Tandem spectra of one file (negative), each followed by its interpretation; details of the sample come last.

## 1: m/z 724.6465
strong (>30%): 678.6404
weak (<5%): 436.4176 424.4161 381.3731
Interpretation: Composition C44H86NO6-; not identified further. Class: Sphingolipids. RT 1432 s. Energy setting: 21.5.
Fragment ions: 678.6404 C43H84NO4- (loss of CH2O2)

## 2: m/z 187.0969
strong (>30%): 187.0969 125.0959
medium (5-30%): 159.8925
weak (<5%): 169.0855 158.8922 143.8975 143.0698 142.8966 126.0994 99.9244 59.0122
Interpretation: No annotation. RT 1489 s. Energy setting: 21.5.

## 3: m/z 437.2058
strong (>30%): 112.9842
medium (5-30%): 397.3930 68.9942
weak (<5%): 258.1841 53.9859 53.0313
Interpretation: Unknown. RT 1464 s. Energy setting: 21.5.

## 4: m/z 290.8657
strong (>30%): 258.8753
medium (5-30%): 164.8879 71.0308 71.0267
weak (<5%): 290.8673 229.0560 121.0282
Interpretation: No annotation. RT 1549 s. Energy setting: 21.5.

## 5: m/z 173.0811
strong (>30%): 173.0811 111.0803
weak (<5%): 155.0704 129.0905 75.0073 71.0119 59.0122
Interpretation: Unassigned. RT 1488 s. Energy setting: 21.5.

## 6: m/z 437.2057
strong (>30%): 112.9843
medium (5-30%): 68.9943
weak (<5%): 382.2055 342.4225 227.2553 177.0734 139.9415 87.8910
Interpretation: No confident match or formula. RT 1428 s. Energy setting: 21.5.

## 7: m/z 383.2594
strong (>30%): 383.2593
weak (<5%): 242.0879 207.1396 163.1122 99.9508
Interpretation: Composition C25H35O3-; not identified further. RT 1431 s. Energy setting: 21.5.
Fragment ions: 163.1122 C11H15O- | 207.1396 C13H19O2- (loss of C12H16O) | 383.2593 C25H35O3- precursor

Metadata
Organism or sample type: Solanum lycopersicum
MS platform: Thermo Q Exactive Plus Orbitrap
Treatment: hypoxia (48 h waterlogging)
Method: C30 reversed phase, negative mode
Extract: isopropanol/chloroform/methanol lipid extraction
Strain: Moneymaker
Material: roots
Study: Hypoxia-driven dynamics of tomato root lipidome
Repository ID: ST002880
